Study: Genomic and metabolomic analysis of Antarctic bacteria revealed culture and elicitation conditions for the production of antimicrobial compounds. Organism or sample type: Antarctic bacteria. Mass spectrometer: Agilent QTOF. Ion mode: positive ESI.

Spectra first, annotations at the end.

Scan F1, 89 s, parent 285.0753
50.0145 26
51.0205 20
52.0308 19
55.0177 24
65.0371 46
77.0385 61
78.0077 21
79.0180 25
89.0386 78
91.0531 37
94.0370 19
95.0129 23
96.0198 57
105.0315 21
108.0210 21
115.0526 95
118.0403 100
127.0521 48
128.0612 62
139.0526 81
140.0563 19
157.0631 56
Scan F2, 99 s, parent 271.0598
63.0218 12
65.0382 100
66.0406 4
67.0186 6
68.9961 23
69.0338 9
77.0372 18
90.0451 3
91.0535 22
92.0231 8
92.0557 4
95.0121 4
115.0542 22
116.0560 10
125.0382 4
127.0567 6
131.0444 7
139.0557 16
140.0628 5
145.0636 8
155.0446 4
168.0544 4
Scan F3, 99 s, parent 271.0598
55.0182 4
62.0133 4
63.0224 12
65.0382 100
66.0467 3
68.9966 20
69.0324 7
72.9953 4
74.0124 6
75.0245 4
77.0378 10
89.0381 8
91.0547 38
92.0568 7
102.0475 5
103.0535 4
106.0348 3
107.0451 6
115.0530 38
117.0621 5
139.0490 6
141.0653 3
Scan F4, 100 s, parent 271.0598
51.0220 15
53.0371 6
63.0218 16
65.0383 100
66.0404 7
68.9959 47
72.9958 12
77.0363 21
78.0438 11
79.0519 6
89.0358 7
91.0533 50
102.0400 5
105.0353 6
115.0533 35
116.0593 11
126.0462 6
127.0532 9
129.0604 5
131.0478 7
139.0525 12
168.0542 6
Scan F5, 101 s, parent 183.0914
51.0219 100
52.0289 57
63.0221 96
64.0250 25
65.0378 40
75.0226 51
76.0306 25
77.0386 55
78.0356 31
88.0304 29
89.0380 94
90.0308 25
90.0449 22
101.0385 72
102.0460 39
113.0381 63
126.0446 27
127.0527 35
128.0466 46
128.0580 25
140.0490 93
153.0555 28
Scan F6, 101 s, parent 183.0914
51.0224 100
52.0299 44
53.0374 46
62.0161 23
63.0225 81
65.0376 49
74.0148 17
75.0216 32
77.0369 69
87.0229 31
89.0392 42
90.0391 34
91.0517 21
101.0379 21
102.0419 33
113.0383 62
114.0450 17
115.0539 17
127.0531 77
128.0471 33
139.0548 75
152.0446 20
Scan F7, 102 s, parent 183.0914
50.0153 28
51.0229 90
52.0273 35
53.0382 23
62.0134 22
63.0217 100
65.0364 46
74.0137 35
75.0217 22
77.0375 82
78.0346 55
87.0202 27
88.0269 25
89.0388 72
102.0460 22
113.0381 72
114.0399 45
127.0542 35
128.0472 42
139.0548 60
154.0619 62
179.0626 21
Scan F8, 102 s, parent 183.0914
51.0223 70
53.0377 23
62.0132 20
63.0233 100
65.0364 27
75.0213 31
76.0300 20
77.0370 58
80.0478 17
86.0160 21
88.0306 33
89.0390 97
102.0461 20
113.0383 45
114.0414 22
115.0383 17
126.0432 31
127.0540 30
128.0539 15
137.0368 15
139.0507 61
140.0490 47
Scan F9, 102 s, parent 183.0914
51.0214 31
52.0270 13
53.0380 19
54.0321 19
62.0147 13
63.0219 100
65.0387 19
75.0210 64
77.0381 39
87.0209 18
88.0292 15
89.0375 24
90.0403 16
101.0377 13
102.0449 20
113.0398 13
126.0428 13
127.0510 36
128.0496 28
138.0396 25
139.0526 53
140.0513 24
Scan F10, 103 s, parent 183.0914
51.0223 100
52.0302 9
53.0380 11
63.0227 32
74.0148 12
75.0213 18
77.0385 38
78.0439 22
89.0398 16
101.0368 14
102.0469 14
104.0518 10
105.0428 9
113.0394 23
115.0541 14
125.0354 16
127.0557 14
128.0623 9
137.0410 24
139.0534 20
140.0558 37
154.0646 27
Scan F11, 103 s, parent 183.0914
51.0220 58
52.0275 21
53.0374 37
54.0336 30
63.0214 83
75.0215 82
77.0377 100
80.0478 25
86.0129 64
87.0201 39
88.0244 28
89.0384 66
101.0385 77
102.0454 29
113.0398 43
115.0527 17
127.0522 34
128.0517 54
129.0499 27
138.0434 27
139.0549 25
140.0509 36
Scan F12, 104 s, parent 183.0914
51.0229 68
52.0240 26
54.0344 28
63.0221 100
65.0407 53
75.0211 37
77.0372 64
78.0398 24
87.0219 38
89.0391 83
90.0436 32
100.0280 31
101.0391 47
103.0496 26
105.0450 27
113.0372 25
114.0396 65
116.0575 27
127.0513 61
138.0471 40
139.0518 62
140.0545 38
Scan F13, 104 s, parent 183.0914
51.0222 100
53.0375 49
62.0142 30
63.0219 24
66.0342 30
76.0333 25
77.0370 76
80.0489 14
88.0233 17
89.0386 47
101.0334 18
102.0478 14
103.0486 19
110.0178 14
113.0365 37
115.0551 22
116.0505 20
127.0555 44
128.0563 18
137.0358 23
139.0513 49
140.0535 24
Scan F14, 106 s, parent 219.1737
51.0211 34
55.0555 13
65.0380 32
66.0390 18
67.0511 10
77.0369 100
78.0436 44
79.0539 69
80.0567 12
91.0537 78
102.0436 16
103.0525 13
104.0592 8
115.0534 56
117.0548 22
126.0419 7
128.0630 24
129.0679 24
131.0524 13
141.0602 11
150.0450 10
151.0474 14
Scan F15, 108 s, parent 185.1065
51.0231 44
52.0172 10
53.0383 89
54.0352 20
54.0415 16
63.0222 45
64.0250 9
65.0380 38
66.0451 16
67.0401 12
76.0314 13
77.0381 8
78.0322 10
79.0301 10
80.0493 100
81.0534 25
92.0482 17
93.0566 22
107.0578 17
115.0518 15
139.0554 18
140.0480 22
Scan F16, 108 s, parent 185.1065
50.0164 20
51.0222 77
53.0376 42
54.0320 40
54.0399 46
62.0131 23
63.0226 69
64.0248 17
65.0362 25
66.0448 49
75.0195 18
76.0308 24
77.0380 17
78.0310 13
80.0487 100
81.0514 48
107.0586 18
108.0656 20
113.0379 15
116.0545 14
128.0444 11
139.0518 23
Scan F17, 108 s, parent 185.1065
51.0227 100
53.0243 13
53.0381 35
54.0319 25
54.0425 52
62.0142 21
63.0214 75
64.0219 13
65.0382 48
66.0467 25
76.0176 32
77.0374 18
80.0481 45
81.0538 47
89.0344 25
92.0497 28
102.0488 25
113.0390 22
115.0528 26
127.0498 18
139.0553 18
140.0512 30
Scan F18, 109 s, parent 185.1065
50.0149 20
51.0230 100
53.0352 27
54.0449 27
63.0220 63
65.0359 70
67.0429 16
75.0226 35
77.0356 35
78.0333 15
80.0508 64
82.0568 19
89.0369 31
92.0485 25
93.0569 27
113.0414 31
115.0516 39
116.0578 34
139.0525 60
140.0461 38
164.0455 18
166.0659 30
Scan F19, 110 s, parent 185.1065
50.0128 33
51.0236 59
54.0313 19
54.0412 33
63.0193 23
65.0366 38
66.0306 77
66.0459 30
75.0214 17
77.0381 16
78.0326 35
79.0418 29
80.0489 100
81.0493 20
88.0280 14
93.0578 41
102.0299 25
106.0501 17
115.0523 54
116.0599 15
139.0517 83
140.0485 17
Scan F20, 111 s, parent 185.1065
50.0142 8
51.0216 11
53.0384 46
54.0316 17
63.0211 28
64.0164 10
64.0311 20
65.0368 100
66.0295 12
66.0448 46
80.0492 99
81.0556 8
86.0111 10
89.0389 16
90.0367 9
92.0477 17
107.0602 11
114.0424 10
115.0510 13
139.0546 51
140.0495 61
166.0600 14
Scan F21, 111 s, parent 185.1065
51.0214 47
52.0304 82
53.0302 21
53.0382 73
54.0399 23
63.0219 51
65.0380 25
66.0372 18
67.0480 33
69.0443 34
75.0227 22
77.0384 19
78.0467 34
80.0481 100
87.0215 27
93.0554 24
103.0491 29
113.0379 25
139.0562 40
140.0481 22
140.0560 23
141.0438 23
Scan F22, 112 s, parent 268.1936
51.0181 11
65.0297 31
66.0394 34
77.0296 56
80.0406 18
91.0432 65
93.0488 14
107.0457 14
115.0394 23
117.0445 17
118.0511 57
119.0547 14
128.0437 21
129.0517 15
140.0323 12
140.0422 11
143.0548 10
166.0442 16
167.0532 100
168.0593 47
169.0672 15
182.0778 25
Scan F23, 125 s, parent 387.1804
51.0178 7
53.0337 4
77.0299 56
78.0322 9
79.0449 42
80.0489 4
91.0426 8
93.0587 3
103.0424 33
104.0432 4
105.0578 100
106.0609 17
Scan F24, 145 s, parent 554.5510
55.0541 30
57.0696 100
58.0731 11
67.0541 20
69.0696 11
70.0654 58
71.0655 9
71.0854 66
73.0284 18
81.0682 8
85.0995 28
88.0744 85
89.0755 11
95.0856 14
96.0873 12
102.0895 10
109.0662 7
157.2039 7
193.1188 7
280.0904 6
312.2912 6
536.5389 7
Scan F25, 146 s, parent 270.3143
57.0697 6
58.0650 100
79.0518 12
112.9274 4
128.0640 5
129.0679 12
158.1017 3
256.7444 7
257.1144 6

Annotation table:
F1 (285.0753): Ion C16H13O5+, likely [M+H]+ of C16H12O5; structure open.
Structure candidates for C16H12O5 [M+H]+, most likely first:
Glycitein, COc1cc2c(=O)c(-c3ccc(O)cc3)coc2cc1O 0.27
none of these 0.73
F2 (271.0598): Assigned ions: 68.9961 C3HO2+, 65.0382 C5H5+. Ion formula C15H11O5+; adduct and structure open. (p = 1.00)
F3 (271.0598): Fragments: 115.0530 C9H7+, 91.0547 C7H7+, 68.9966 C3HO2+, 65.0382 C5H5+. Ion formula C15H11O5+; adduct and structure open. (p = 1.00)
F4 (271.0598): Peaks explained: 91.0533 C7H7+, 65.0383 C5H5+. Ion formula C15H11O5+; adduct and structure open. (p = 1.00)
F5 (183.0914): Peaks explained: 140.0490 C10H6N+, 113.0381 C9H5+, 101.0385 C8H5+, 89.0380 C7H5+, 63.0221 C5H3+, 51.0219 C4H3+. Ion C12H11N2+, likely [M+H]+ of C12H10N2; structure open. (p = 0.96).
Structure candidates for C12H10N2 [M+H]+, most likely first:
5,10-dihydrophenazine, c1ccc2c(c1)Nc1ccccc1N2 0.07
9H-carbazol-3-amine, Nc1ccc2[nH]c3ccccc3c2c1 0.05
none of these 0.88
F6 (183.0914): Ion C12H11N2+, likely [M+H]+ of C12H10N2; structure open. (p = 0.97).
Structure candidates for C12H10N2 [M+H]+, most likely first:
5,10-dihydrophenazine, c1ccc2c(c1)Nc1ccccc1N2 0.07
9H-carbazol-3-amine, Nc1ccc2[nH]c3ccccc3c2c1 0.05
none of these 0.88
F7 (183.0914): Main product ions: 89.0388 C7H5+, 77.0375 C6H5+, 63.0217 C5H3+, 51.0229 C4H3+. Ion C12H11N2+, likely [M+H]+ of C12H10N2; structure open. (p = 0.96).
Structure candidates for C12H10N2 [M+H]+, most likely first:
5,10-dihydrophenazine, c1ccc2c(c1)Nc1ccccc1N2 0.07
9H-carbazol-3-amine, Nc1ccc2[nH]c3ccccc3c2c1 0.05
none of these 0.88
F8 (183.0914): Ion formula C12H11N2+; adduct and structure open.
F9 (183.0914): Assigned ions: 139.0526 C11H7+, 128.0496 C9H6N+, 89.0375 C7H5+, 77.0381 C6H5+, 63.0219 C5H3+, 51.0214 C4H3+. Ion C12H11N2+, likely [M+H]+ of C12H10N2; structure open. (p = 0.97).
Structure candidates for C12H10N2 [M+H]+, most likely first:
5,10-dihydrophenazine, c1ccc2c(c1)Nc1ccccc1N2 0.07
9H-carbazol-3-amine, Nc1ccc2[nH]c3ccccc3c2c1 0.05
none of these 0.88
F10 (183.0914): Fragments: 154.0646 C11H8N+, 77.0385 C6H5+, 63.0227 C5H3+, 51.0223 C4H3+. Ion C12H11N2+, likely [M+H]+ of C12H10N2; structure open. (p = 0.94).
Structure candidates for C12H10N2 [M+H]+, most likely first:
5,10-dihydrophenazine, c1ccc2c(c1)Nc1ccccc1N2 0.07
9H-carbazol-3-amine, Nc1ccc2[nH]c3ccccc3c2c1 0.05
none of these 0.88
F11 (183.0914): Main product ions: 77.0377 C6H5+, 63.0214 C5H3+. Ion C12H11N2+, likely [M+H]+ of C12H10N2; structure open. (p = 0.97).
Structure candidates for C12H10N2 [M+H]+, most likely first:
5,10-dihydrophenazine, c1ccc2c(c1)Nc1ccccc1N2 0.07
9H-carbazol-3-amine, Nc1ccc2[nH]c3ccccc3c2c1 0.05
none of these 0.88
F12 (183.0914): Ion C12H11N2+, likely [M+H]+ of C12H10N2; structure open.
Structure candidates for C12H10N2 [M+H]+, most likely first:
5,10-dihydrophenazine, c1ccc2c(c1)Nc1ccccc1N2 0.11
none of these 0.89
F13 (183.0914): Fragment formulas: 89.0386 C7H5+, 77.0370 C6H5+, 53.0375 C4H5+, 51.0222 C4H3+. Ion C12H11N2+, likely [M+H]+ of C12H10N2; structure open. (p = 0.95).
Structure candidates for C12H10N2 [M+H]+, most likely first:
5,10-dihydrophenazine, c1ccc2c(c1)Nc1ccccc1N2 0.07
9H-carbazol-3-amine, Nc1ccc2[nH]c3ccccc3c2c1 0.05
none of these 0.88
F14 (219.1737): Ion formula C15H23O+; adduct and structure open.
F15 (185.1065): Ion C12H13N2+, likely [M+H]+ of C12H12N2; structure open.
F16 (185.1065): Assigned ions: 107.0586 C6H7N2+, 80.0487 C5H6N+, 63.0226 C5H3+, 54.0320 C3H4N+, 53.0376 C4H5+, 51.0222 C4H3+. Ion C12H13N2+, likely [M+H]+ of C12H12N2; structure open. (p = 0.97)
F17 (185.1065): Ion C12H13N2+, likely [M+H]+ of C12H12N2; structure open.
F18 (185.1065): Ion C12H13N2+, likely [M+H]+ of C12H12N2; structure open.
F19 (185.1065): Ion C12H13N2+, likely [M+H]+ of C12H12N2; structure open.
F20 (185.1065): Peaks explained: 140.0495 C10H6N+, 80.0492 C5H6N+, 65.0368 C5H5+. Ion C12H13N2+, likely [M+H]+ of C12H12N2; structure open. (p = 0.97)
F21 (185.1065): Main product ions: 80.0481 C5H6N+, 53.0382 C4H5+. Ion C12H13N2+, likely [M+H]+ of C12H12N2; structure open. (p = 1.00).
Structure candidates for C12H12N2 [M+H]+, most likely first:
N-Phenyl-1,4-benzenediamine, Nc1ccc(Nc2ccccc2)cc1 0.17
2-N-phenylbenzene-1,2-diamine, Nc1ccccc1Nc1ccccc1 0.06
none of these 0.77
F22 (268.1936): No confident match or formula.
F23 (387.1804): Unassigned.
F24 (554.5510): Best ion formula, uncertain: C35H72NO3+.
F25 (270.3143): Ion formula C18H40N+; adduct and structure open.
